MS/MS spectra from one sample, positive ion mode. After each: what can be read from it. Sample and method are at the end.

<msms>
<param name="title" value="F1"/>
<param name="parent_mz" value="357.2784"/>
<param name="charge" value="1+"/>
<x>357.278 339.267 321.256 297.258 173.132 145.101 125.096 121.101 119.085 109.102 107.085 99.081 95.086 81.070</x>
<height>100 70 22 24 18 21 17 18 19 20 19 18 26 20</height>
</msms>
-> Peaks explained: 339.267 C24H35O+, 321.256 C24H33+, 297.258 C22H33+, 95.086 C7H11+. The ion is C24H37O2+. It comes off at 4.2 min.

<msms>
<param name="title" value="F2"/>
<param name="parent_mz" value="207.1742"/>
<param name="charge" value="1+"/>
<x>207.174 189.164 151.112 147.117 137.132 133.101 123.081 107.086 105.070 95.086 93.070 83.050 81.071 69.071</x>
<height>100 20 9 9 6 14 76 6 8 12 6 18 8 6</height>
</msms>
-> The ion is C14H23O+. It comes off at 4.2 min.

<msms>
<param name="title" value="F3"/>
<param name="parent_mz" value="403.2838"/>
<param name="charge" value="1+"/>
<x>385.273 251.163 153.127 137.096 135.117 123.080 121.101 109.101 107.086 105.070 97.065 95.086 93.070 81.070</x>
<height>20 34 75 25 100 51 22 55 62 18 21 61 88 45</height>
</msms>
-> Main product ions: 153.127 C10H17O+, 135.117 C10H15+, 93.070 C7H9+. The ion is C25H39O4+. It comes off at 4.2 min.

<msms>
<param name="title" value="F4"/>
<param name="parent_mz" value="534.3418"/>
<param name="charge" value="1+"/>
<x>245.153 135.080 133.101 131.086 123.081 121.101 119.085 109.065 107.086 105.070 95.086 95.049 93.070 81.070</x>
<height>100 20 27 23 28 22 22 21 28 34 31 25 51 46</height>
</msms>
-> C30H48NO7+; most likely C30H44O7 as [M+NH4]+. No structure assigned. It comes off at 4.2 min.

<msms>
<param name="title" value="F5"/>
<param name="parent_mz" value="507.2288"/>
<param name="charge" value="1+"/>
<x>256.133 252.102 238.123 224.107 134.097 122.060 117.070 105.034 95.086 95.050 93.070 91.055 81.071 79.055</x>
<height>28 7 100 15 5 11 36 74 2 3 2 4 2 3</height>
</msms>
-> [M+H]+ of Asperphenamate (C32H30N2O4); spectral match. O=C(NC(COC(=O)C(Cc1ccccc1)NC(=O)c1ccccc1)Cc1ccccc1)c1ccccc1. Compound class: Organic acids and derivatives / Carboxylic acids and derivatives. It comes off at 4.3 min.

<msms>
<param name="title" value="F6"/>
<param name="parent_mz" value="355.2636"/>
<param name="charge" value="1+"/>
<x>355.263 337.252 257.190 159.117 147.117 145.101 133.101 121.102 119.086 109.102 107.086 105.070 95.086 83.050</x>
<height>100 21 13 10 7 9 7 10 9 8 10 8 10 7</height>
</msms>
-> The ion is C24H35O2+. It comes off at 4.3 min.

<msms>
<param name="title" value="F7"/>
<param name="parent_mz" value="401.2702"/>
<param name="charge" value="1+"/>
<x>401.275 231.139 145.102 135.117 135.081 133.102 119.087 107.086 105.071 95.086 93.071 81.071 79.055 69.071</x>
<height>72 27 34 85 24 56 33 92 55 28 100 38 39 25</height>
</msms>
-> Unknown. It comes off at 4.3 min.

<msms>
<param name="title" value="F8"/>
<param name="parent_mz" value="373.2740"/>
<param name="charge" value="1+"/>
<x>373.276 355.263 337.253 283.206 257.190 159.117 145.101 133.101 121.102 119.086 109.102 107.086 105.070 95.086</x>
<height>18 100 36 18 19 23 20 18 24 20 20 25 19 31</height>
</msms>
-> Main product ions: 355.263 C24H35O2+, 337.253 C24H33O+, 95.086 C7H11+. The ion is C24H37O3+. It comes off at 4.3 min.

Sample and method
Organism: Globba schomburgkii
Acquired on: Q Exactive
Study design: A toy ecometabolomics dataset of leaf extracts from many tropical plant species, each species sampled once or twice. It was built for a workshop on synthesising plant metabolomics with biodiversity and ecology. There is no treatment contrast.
Material: leaves
Method: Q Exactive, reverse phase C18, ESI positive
Extract: ethyl acetate (100%)
Data set: sdiv ecometabolomics toydataset
